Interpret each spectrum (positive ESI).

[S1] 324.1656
130.0864 100 C6H12NO2+
306.1532 60
74.0606 49 C3H8NO+
292.1403 44 C12H22NO7+ (CH4O lost)
87.0446 40 C4H7O2+
146.0817 34 C6H12NO3+
98.0603 34 C5H8NO+
74.0971 33 C4H12N+
58.0657 27 C3H8N+
274.1273 26
Call: Ion C13H26NO8+, likely [M+H]+ of C13H25NO8; structure open. Likely class: Organooxygen compounds. (p = 0.91). Retention time: 49 s.

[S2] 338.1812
58.0658 100 C3H8N+
144.1019 82 C7H14NO2+
320.1711 67 C14H26NO7+ (H2O lost)
164.9206 66
88.0763 52 C4H10NO+
160.0970 46 C7H14NO3+
80.9485 41
74.0606 38 C3H8NO+
85.0289 30 C4H5O2+
306.1551 29 C13H24NO7+ (CH4O lost)
Call: Ion formula C14H28NO8+; adduct and structure open. Likely class: Organooxygen compounds. (p = 0.98). Retention time: 50 s.

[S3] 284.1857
284.1853 100 precursor
226.1438 60 C12H20NO3+ (C3H6O lost)
74.0968 10 C4H12N+
266.1763 7 C15H24NO3+ (H2O lost)
220.0956 7
238.1072 6
74.0242 6 C2H4NO2+
192.0658 6
110.0597 6 C6H8NO+
224.1643 5 C13H22NO2+ (C2H4O2 lost)
Call: Ion formula C15H26NO4+; adduct and structure open. (p = 0.93). Retention time: 70 s.

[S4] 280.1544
280.1537 100 precursor
138.1275 8 C9H16N+
262.1453 6 C15H20NO3+ (H2O lost)
262.1078 5
234.1488 4 C14H20NO2+ (CH2O2 lost)
274.9003 3
220.1328 3
178.1225 3 C11H16NO+
176.1068 3 C11H14NO+
234.1117 3
Call: Ion formula C15H22NO4+; adduct and structure open. (p = 0.99). Retention time: 74 s.

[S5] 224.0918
180.0655 100 C9H10NO3+ (C2H4O lost)
152.0707 97 C8H10NO2+ (C3H4O2 lost)
155.9748 49
177.9565 37
200.9725 31
224.0886 22
156.9831 18
206.0809 18 C11H12NO3+ (H2O lost)
134.0600 15 C8H8NO+ (C3H6O3 lost)
106.0653 14 C7H8N+
Call: Ion formula C11H14NO4+; adduct and structure open. (p = 0.98). Retention time: 80 s.

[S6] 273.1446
111.0443 100 C6H7O2+
128.0708 76 C6H10NO2+
231.1338 46 C10H19N2O4+ (C2H2O lost)
100.0761 25 C5H10NO+
88.0763 21 C4H10NO+
213.1232 21 C10H17N2O3+ (C2H4O2 lost)
181.0978 19 C9H13N2O2+ (C3H8O3 lost)
238.1064 16
164.0705 14 C9H10NO2+
110.0601 14 C6H8NO+
Call: Ion formula C12H21N2O5+; adduct and structure open. (p = 0.99). Retention time: 89 s.

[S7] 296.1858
296.1850 100 precursor
74.0971 13 C4H12N+
124.1123 12 C8H14N+
278.1045 6
219.0595 5
138.1275 4 C9H16N+
250.1080 3
264.0869 3
278.1754 3 C16H24NO3+ (H2O lost)
260.0907 3
Call: Ion formula C16H26NO4+; adduct and structure open. (p = 0.94). Retention time: 90 s.

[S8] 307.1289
307.1290 100 precursor
289.1183 39 C15H17N2O4+ (H2O lost)
74.0972 12 C4H12N+
261.1220 10
219.1125 7 C12H15N2O2+ (C3H4O3 lost)
289.0812 6
245.1292 6 C14H17N2O2+ (CH2O3 lost)
289.1545 5
244.0968 4 C14H14NO3+ (CH5NO2 lost)
218.1182 4 C13H16NO2+ (C2H3NO3 lost)
Call: Ion formula C15H19N2O5+; adduct and structure open. (p = 0.99). Retention time: 97 s.

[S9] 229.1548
85.0653 100 C5H9O+
212.1282 68 C11H18NO3+ (NH3 lost)
84.0813 55 C5H10N+
100.0761 34 C5H10NO+
184.1333 32 C10H18NO2+ (CH3NO lost)
128.0708 18 C6H10NO2+
102.0918 10 C5H12NO+
111.0443 10 C6H7O2+
194.1177 7 C11H16NO2+ (H2O + NH3 lost)
229.1580 3 precursor
Call: Ion formula C11H21N2O3+; adduct and structure open. (p = 1.00). Retention time: 99 s.

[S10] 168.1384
168.1384 100 precursor
69.0705 48 C5H9+ (C5H9NO lost)
100.0763 18 C5H10NO+ (C5H8 lost)
140.0705 15
139.9820 12
116.9662 11
112.0761 11 C6H10NO+ (C4H8 lost)
150.0911 9
122.0601 8
86.0968 8 C5H12N+ (C5H6O lost)
Call: Ion formula C10H18NO+; adduct and structure open. (p = 1.00). Retention time: 104 s.

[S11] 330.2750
330.2747 100 precursor
100.1125 94 C6H14N+
214.1437 27 C11H20NO3+
86.0969 24 C5H12N+
196.1333 23
74.0970 20 C4H12N+
209.1649 20
227.1755 12 C12H23N2O2+
168.1381 9 C10H18NO+
186.1487 8 C10H20NO2+
Call: Ion C17H36N3O3+, likely [M+H]+ of C17H35N3O3; structure open. (p = 0.86). Retention time: 107 s.

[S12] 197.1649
197.1647 100 precursor
98.0969 94 C6H12N+ (C5H9NO lost)
110.0603 73 C6H8NO+ (C5H13N lost)
180.1385 19 C11H18NO+ (NH3 lost)
82.0657 17 C5H8N+
151.0751 10
138.1277 10 C9H16N+ (C2H5NO lost)
152.1069 8 C9H14NO+ (C2H7N lost)
112.0760 6 C6H10NO+ (C5H11N lost)
81.0704 5 C6H9+
Call: Ion formula C11H21N2O+; adduct and structure open. (p = 0.99). Retention time: 108 s.

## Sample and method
Source given for the study: environmental samples
MS platform: Q Exactive
Material: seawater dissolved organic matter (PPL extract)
Method: LC-MS/MS positive mode, Q Exactive
Setting: shipboard incubation experiment
Study: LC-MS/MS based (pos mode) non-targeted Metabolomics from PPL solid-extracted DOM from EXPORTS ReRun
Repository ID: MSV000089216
